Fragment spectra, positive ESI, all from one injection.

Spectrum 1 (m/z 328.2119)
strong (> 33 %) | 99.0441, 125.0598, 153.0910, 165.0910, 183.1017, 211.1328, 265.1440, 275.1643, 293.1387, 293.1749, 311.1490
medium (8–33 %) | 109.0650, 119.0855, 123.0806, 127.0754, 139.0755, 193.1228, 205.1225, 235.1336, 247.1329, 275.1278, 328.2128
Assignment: Ion C17H30NO5+, likely [M+NH4]+ of C17H26O5; structure open. RT 370 s.
Peak assignments: 99.0441 C5H7O2+; 109.0650 C7H9O+; 119.0855 C9H11+; 125.0598 C7H9O2+; 127.0754 C7H11O2+; 139.0755 C8H11O2+; 153.0910 C9H13O2+; 165.0910 C10H13O2+; 183.1017 C10H15O3+; 193.1228 C12H17O2+; 211.1328 C12H19O3+; 235.1336 C14H19O3+; 247.1329 C15H19O3+; 265.1440 C15H21O4+; 275.1643 C17H23O3+; 293.1749 C17H25O4+; 328.2128 precursor

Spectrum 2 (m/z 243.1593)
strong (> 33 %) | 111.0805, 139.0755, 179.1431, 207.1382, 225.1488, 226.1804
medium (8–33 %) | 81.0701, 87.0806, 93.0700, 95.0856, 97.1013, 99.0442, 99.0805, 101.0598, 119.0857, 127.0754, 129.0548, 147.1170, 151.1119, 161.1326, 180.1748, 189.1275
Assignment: The ion is C13H23O4+. RT 372 s.
Peak assignments: 81.0701 C6H9+; 87.0806 C5H11O+; 93.0700 C7H9+; 95.0856 C7H11+; 97.1013 C7H13+; 99.0442 C5H7O2+; 99.0805 C6H11O+; 101.0598 C5H9O2+; 111.0805 C7H11O+; 119.0857 C9H11+; 127.0754 C7H11O2+; 129.0548 C6H9O3+; 139.0755 C8H11O2+; 147.1170 C11H15+; 151.1119 C10H15O+; 161.1326 C12H17+; 179.1431 C12H19O+; 189.1275 C13H17O+; 207.1382 C13H19O2+; 225.1488 C13H21O3+

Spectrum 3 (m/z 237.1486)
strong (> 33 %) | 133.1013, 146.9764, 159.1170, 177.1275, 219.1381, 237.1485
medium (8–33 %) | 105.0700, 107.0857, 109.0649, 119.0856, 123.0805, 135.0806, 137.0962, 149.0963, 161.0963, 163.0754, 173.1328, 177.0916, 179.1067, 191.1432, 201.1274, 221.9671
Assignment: The ion is C14H21O3+. RT 372 s.
Peak assignments: 105.0700 C8H9+; 107.0857 C8H11+; 109.0649 C7H9O+; 119.0856 C9H11+; 133.1013 C10H13+; 135.0806 C9H11O+; 137.0962 C9H13O+; 149.0963 C10H13O+; 159.1170 C12H15+; 161.0963 C11H13O+; 163.0754 C10H11O2+; 173.1328 C13H17+; 177.0916 C11H13O2+; 177.1275 C12H17O+; 179.1067 C11H15O2+; 191.1432 C13H19O+; 201.1274 C14H17O+; 219.1381 C14H19O2+; 237.1485 precursor

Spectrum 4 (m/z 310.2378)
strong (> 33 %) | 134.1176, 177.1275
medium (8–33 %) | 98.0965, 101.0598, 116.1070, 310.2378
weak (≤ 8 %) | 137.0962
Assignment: Ion C18H32NO3+, likely [M+H]+ of C18H31NO3; structure open. Class: Benzene and substituted derivatives. RT 373 s.
Peak assignments: 98.0965 C6H12N+; 101.0598 C5H9O2+; 116.1070 C6H14NO+; 134.1176 C6H16NO2+; 177.1275 C12H17O+; 310.2378 precursor

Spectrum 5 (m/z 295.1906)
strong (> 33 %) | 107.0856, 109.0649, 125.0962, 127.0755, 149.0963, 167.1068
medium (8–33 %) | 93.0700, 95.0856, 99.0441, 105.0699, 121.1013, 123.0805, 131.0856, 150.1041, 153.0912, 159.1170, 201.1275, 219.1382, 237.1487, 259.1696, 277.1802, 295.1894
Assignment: Ion C17H27O4+, likely [M+H]+ of C17H26O4; structure open. RT 373 s.
Peak assignments: 93.0700 C7H9+; 95.0856 C7H11+; 99.0441 C5H7O2+; 105.0699 C8H9+; 107.0856 C8H11+; 109.0649 C7H9O+; 125.0962 C8H13O+; 127.0755 C7H11O2+; 131.0856 C10H11+; 149.0963 C10H13O+; 150.1041 C10H14O+•; 153.0912 C9H13O2+; 159.1170 C12H15+; 167.1068 C10H15O2+; 201.1275 C14H17O+; 219.1382 C14H19O2+; 237.1487 C14H21O3+; 259.1696 C17H23O2+; 277.1802 C17H25O3+; 295.1894 precursor

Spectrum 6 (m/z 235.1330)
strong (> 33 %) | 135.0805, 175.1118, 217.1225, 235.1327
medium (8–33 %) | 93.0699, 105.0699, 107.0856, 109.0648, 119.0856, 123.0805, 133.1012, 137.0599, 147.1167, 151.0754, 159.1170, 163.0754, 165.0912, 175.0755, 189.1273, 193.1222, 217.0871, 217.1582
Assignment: The ion is C14H19O3+. RT 374 s.
Peak assignments: 93.0699 C7H9+; 105.0699 C8H9+; 107.0856 C8H11+; 109.0648 C7H9O+; 119.0856 C9H11+; 133.1012 C10H13+; 135.0805 C9H11O+; 137.0599 C8H9O2+; 147.1167 C11H15+; 151.0754 C9H11O2+; 159.1170 C12H15+; 163.0754 C10H11O2+; 165.0912 C10H13O2+; 175.0755 C11H11O2+; 175.1118 C12H15O+; 189.1273 C13H17O+; 193.1222 C12H17O2+; 217.1225 C14H17O2+; 235.1327 precursor

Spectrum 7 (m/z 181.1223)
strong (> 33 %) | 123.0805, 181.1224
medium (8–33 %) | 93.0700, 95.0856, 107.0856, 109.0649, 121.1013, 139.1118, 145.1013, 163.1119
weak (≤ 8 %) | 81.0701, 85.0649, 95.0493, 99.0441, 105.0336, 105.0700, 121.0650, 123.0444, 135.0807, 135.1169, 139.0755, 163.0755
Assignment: The ion is C11H17O2+. RT 374 s.
Peak assignments: 93.0700 C7H9+; 95.0856 C7H11+; 99.0441 C5H7O2+; 105.0700 C8H9+; 107.0856 C8H11+; 109.0649 C7H9O+; 121.0650 C8H9O+; 123.0444 C7H7O2+; 135.0807 C9H11O+; 135.1169 C10H15+; 139.1118 C9H15O+; 145.1013 C11H13+; 163.1119 C11H15O+; 181.1224 precursor

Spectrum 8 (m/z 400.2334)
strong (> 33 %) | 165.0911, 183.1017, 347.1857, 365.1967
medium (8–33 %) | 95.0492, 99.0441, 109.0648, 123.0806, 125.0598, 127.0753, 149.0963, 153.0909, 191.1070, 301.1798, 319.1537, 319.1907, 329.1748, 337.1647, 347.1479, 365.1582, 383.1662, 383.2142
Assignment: Ion C20H34NO7+, likely [M+NH4]+ of C20H30O7; structure open. RT 375 s.
Peak assignments: 95.0492 C6H7O+; 99.0441 C5H7O2+; 109.0648 C7H9O+; 125.0598 C7H9O2+; 127.0753 C7H11O2+; 149.0963 C10H13O+; 153.0909 C9H13O2+; 165.0911 C10H13O2+; 183.1017 C10H15O3+; 191.1070 C12H15O2+; 301.1798 C19H25O3+; 319.1537 C18H23O5+; 319.1907 C19H27O4+; 329.1748 C20H25O4+; 337.1647 C18H25O6+; 347.1857 C20H27O5+; 365.1967 C20H29O6+

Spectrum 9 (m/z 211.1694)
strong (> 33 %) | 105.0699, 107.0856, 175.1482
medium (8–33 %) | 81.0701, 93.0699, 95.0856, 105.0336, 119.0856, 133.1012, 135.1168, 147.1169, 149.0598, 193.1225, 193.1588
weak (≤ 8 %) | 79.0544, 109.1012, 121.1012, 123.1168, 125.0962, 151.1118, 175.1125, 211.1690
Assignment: Ion C13H23O2+, likely [M+H]+ of C13H22O2; structure open. RT 378 s.
Peak assignments: 79.0544 C6H7+; 81.0701 C6H9+; 93.0699 C7H9+; 95.0856 C7H11+; 105.0699 C8H9+; 107.0856 C8H11+; 109.1012 C8H13+; 123.1168 C9H15+; 125.0962 C8H13O+; 133.1012 C10H13+; 135.1168 C10H15+; 147.1169 C11H15+; 151.1118 C10H15O+; 175.1482 C13H19+; 193.1588 C13H21O+; 211.1690 precursor

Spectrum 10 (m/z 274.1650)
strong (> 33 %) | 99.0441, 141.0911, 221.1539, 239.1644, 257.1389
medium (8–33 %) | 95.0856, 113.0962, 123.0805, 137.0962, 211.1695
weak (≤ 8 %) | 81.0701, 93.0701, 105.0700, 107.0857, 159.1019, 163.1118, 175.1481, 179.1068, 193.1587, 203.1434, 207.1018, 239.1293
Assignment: Ion C13H24NO5+, likely [M+NH4]+ of C13H20O5; structure open. RT 378 s.
Peak assignments: 81.0701 C6H9+; 93.0701 C7H9+; 95.0856 C7H11+; 99.0441 C5H7O2+; 107.0857 C8H11+; 113.0962 C7H13O+; 137.0962 C9H13O+; 141.0911 C8H13O2+; 159.1019 C8H15O3+; 163.1118 C11H15O+; 179.1068 C11H15O2+; 257.1389 C13H21O5+

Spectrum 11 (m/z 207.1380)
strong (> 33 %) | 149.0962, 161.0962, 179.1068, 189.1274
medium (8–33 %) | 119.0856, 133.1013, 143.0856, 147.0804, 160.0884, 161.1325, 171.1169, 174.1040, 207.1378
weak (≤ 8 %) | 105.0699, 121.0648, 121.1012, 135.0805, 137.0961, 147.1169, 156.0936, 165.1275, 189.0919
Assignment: The ion is C13H19O2+. RT 378 s.
Peak assignments: 105.0699 C8H9+; 119.0856 C9H11+; 121.0648 C8H9O+; 133.1013 C10H13+; 135.0805 C9H11O+; 137.0961 C9H13O+; 143.0856 C11H11+; 147.0804 C10H11O+; 147.1169 C11H15+; 149.0962 C10H13O+; 161.0962 C11H13O+; 161.1325 C12H17+; 165.1275 C11H17O+; 171.1169 C13H15+; 174.1040 C12H14O+•; 179.1068 C11H15O2+; 189.1274 C13H17O+; 207.1378 precursor

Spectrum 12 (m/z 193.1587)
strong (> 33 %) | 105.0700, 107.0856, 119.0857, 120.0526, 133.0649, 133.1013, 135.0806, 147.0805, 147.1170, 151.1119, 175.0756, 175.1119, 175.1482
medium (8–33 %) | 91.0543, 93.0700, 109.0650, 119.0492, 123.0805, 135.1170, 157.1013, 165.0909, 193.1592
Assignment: The ion is C13H21O+. Co-elutes with scan 9, which gives this ion as a fragment: possibly formed in the source. RT 380 s.
Peak assignments: 91.0543 C7H7+; 93.0700 C7H9+; 105.0700 C8H9+; 107.0856 C8H11+; 109.0650 C7H9O+; 119.0857 C9H11+; 133.1013 C10H13+; 135.0806 C9H11O+; 135.1170 C10H15+; 147.1170 C11H15+; 151.1119 C10H15O+; 175.1482 C13H19+; 193.1592 precursor

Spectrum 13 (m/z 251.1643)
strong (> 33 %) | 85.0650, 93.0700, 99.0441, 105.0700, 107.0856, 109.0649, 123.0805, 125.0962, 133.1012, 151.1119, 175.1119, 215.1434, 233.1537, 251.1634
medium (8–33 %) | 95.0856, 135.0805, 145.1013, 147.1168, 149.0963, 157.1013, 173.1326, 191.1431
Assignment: Level 3: related to the [M+H-2H2O]+ ion of Dihydroartemisinin, CC1CCC2C(C)C(O)OC3OC4(C)CCC1C32OO4, with +H2 (+2.0157 Da). That gives C15H23O3+. The formula is firmer than the structure. RT 384 s.
Peak assignments: 85.0650 C5H9O+; 93.0700 C7H9+; 95.0856 C7H11+; 105.0700 C8H9+; 107.0856 C8H11+; 109.0649 C7H9O+; 125.0962 C8H13O+; 133.1012 C10H13+; 135.0805 C9H11O+; 145.1013 C11H13+; 147.1168 C11H15+; 149.0963 C10H13O+; 151.1119 C10H15O+; 157.1013 C12H13+; 173.1326 C13H17+; 175.1119 C12H15O+; 191.1431 C13H19O+; 215.1434 C15H19O+; 233.1537 C15H21O2+; 251.1634 precursor

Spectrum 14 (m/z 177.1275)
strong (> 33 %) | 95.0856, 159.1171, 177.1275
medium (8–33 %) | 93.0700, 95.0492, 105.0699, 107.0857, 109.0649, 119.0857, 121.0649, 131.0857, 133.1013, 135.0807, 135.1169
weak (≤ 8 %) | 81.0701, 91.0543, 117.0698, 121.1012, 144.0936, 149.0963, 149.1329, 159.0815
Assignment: The ion is C12H17O+. RT 385 s.
Peak assignments: 81.0701 C6H9+; 91.0543 C7H7+; 93.0700 C7H9+; 95.0492 C6H7O+; 95.0856 C7H11+; 105.0699 C8H9+; 107.0857 C8H11+; 109.0649 C7H9O+; 117.0698 C9H9+; 119.0857 C9H11+; 121.0649 C8H9O+; 131.0857 C10H11+; 133.1013 C10H13+; 135.0807 C9H11O+; 135.1169 C10H15+; 149.0963 C10H13O+; 149.1329 C11H17+; 159.1171 C12H15+; 177.1275 precursor

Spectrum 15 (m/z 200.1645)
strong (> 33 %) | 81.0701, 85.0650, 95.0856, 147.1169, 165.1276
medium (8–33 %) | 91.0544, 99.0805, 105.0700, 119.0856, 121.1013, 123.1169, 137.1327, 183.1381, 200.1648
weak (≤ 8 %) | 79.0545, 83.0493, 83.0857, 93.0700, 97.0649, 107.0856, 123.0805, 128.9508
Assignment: The ion is C11H22NO2+. RT 386 s.
Peak assignments: 79.0545 C6H7+; 81.0701 C6H9+; 83.0857 C6H11+; 85.0650 C5H9O+; 91.0544 C7H7+; 93.0700 C7H9+; 95.0856 C7H11+; 97.0649 C6H9O+; 99.0805 C6H11O+; 105.0700 C8H9+; 107.0856 C8H11+; 119.0856 C9H11+; 123.1169 C9H15+; 137.1327 C10H17+; 147.1169 C11H15+; 165.1276 C11H17O+; 183.1381 C11H19O2+; 200.1648 precursor

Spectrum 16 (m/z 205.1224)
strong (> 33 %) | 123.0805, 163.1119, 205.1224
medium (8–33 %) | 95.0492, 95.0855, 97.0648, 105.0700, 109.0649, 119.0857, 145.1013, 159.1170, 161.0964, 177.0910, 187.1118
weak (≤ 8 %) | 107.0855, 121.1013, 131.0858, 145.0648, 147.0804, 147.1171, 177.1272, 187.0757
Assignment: The ion is C13H17O2+. RT 386 s.
Peak assignments: 95.0492 C6H7O+; 95.0855 C7H11+; 97.0648 C6H9O+; 105.0700 C8H9+; 107.0855 C8H11+; 109.0649 C7H9O+; 119.0857 C9H11+; 131.0858 C10H11+; 145.0648 C10H9O+; 145.1013 C11H13+; 147.0804 C10H11O+; 147.1171 C11H15+; 159.1170 C12H15+; 161.0964 C11H13O+; 163.1119 C11H15O+; 177.0910 C11H13O2+; 177.1272 C12H17O+; 187.1118 C13H15O+; 205.1224 precursor

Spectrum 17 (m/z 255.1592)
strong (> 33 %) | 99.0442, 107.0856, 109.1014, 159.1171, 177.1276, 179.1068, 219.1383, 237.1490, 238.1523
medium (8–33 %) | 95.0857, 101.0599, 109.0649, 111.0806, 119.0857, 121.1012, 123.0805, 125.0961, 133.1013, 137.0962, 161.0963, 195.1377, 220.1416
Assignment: Ion C14H23O4+, likely [M+H]+ of C14H22O4; structure open. RT 386 s.
Chance of each structure for C14H22O4 [M+H]+: CC1CCC2C(C)OC3OC4(C)CCC1C32OO4 (10%); something else (90%)
Peak assignments: 95.0857 C7H11+; 99.0442 C5H7O2+; 101.0599 C5H9O2+; 107.0856 C8H11+; 109.0649 C7H9O+; 109.1014 C8H13+; 111.0806 C7H11O+; 119.0857 C9H11+; 125.0961 C8H13O+; 133.1013 C10H13+; 137.0962 C9H13O+; 159.1171 C12H15+; 161.0963 C11H13O+; 177.1276 C12H17O+; 179.1068 C11H15O2+; 195.1377 C12H19O2+; 219.1383 C14H19O2+; 237.1490 C14H21O3+

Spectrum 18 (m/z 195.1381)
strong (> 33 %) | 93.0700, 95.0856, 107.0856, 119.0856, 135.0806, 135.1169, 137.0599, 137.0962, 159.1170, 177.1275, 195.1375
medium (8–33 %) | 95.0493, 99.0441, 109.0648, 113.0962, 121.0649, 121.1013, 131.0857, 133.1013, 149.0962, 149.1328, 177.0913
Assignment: The ion is C12H19O2+. RT 389 s.
Peak assignments: 93.0700 C7H9+; 95.0493 C6H7O+; 95.0856 C7H11+; 99.0441 C5H7O2+; 107.0856 C8H11+; 109.0648 C7H9O+; 113.0962 C7H13O+; 119.0856 C9H11+; 121.0649 C8H9O+; 131.0857 C10H11+; 133.1013 C10H13+; 135.0806 C9H11O+; 135.1169 C10H15+; 137.0599 C8H9O2+; 137.0962 C9H13O+; 149.0962 C10H13O+; 149.1328 C11H17+; 159.1170 C12H15+; 177.1275 C12H17O+; 195.1375 precursor

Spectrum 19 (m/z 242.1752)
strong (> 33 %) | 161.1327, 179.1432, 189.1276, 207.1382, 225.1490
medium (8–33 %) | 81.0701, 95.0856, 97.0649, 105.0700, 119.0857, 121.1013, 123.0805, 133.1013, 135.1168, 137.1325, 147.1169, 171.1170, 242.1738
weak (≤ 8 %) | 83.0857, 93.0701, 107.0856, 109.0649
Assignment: The ion is C13H24NO3+. RT 389 s.
Peak assignments: 81.0701 C6H9+; 83.0857 C6H11+; 93.0701 C7H9+; 95.0856 C7H11+; 97.0649 C6H9O+; 105.0700 C8H9+; 107.0856 C8H11+; 109.0649 C7H9O+; 119.0857 C9H11+; 133.1013 C10H13+; 135.1168 C10H15+; 137.1325 C10H17+; 147.1169 C11H15+; 161.1327 C12H17+; 171.1170 C13H15+; 179.1432 C12H19O+; 189.1276 C13H17O+; 207.1382 C13H19O2+; 225.1490 C13H21O3+; 242.1738 precursor

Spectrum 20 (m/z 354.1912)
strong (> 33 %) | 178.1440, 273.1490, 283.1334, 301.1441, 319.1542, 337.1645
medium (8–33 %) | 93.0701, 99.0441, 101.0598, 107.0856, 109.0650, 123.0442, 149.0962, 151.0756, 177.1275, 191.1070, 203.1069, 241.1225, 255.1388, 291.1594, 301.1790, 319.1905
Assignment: The ion is C18H28NO6+. RT 391 s.
Peak assignments: 93.0701 C7H9+; 99.0441 C5H7O2+; 101.0598 C5H9O2+; 107.0856 C8H11+; 109.0650 C7H9O+; 123.0442 C7H7O2+; 149.0962 C10H13O+; 151.0756 C9H11O2+; 177.1275 C12H17O+; 178.1440 C8H20NO3+; 191.1070 C12H15O2+; 203.1069 C13H15O2+; 241.1225 C16H17O2+; 255.1388 C17H19O2+; 273.1490 C17H21O3+; 283.1334 C18H19O3+; 291.1594 C17H23O4+; 301.1441 C18H21O4+; 319.1542 C18H23O5+; 337.1645 C18H25O6+

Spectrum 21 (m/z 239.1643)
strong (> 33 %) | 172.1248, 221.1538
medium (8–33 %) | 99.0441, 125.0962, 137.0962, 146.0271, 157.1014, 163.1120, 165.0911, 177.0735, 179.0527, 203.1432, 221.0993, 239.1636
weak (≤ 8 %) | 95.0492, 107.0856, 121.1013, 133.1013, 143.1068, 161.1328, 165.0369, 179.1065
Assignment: Ion C14H23O3+, likely [M+H]+ of C14H22O3; structure open. RT 394 s.
Peak assignments: 95.0492 C6H7O+; 99.0441 C5H7O2+; 107.0856 C8H11+; 125.0962 C8H13O+; 133.1013 C10H13+; 137.0962 C9H13O+; 143.1068 C8H15O2+; 157.1014 C12H13+; 161.1328 C12H17+; 163.1120 C11H15O+; 165.0911 C10H13O2+; 172.1248 C13H16+•; 179.1065 C11H15O2+; 203.1432 C14H19O+; 221.1538 C14H21O2+; 239.1636 precursor

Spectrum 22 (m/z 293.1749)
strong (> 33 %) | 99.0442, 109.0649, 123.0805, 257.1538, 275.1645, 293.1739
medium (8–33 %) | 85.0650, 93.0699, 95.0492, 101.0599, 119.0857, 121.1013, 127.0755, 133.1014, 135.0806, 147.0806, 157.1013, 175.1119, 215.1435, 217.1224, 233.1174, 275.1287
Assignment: The ion is C17H25O4+. RT 394 s.
Peak assignments: 85.0650 C5H9O+; 93.0699 C7H9+; 95.0492 C6H7O+; 99.0442 C5H7O2+; 101.0599 C5H9O2+; 109.0649 C7H9O+; 119.0857 C9H11+; 127.0755 C7H11O2+; 133.1014 C10H13+; 135.0806 C9H11O+; 147.0806 C10H11O+; 157.1013 C12H13+; 175.1119 C12H15O+; 215.1435 C15H19O+; 217.1224 C14H17O2+; 233.1174 C14H17O3+; 257.1538 C17H21O2+; 275.1645 C17H23O3+; 293.1739 precursor

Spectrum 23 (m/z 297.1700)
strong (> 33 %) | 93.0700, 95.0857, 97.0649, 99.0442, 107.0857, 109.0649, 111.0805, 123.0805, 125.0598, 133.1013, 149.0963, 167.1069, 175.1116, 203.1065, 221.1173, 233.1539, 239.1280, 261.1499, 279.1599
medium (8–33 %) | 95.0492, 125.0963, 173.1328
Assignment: The ion is C16H25O5+. RT 394 s.
Peak assignments: 93.0700 C7H9+; 95.0492 C6H7O+; 95.0857 C7H11+; 97.0649 C6H9O+; 99.0442 C5H7O2+; 107.0857 C8H11+; 109.0649 C7H9O+; 111.0805 C7H11O+; 125.0598 C7H9O2+; 125.0963 C8H13O+; 133.1013 C10H13+; 149.0963 C10H13O+; 167.1069 C10H15O2+; 173.1328 C13H17+; 175.1116 C12H15O+; 203.1065 C13H15O2+; 221.1173 C13H17O3+; 233.1539 C15H21O2+; 239.1280 C13H19O4+; 279.1599 C16H23O4+

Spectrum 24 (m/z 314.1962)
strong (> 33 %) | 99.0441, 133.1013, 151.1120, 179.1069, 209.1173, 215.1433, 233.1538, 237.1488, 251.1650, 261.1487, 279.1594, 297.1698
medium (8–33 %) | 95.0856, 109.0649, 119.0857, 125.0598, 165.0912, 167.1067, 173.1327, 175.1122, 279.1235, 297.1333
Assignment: Ion C16H28NO5+, likely [M+NH4]+ of C16H24O5; structure open. RT 394 s.
Peak assignments: 95.0856 C7H11+; 99.0441 C5H7O2+; 109.0649 C7H9O+; 119.0857 C9H11+; 125.0598 C7H9O2+; 133.1013 C10H13+; 151.1120 C10H15O+; 165.0912 C10H13O2+; 167.1067 C10H15O2+; 173.1327 C13H17+; 179.1069 C11H15O2+; 209.1173 C12H17O3+; 215.1433 C15H19O+; 233.1538 C15H21O2+; 237.1488 C14H21O3+; 251.1650 C15H23O3+; 261.1487 C16H21O3+; 279.1594 C16H23O4+; 297.1698 C16H25O5+

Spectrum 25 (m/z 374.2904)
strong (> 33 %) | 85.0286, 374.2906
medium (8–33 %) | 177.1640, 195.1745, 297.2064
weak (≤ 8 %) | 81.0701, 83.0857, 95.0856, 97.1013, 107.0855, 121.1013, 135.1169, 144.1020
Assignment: CAR 13:0;O, C20H39NO5, [M+H]+; acylcarnitine by its class-specific fragments. RT 398 s.
Peak assignments: 85.0286 C4H5O2+; 177.1640 C13H21+; 195.1745 C13H23O+; 297.2064 C17H29O4+; 374.2906 precursor

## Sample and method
Source given for the study: environmental samples
Instrument: Q Exactive
Study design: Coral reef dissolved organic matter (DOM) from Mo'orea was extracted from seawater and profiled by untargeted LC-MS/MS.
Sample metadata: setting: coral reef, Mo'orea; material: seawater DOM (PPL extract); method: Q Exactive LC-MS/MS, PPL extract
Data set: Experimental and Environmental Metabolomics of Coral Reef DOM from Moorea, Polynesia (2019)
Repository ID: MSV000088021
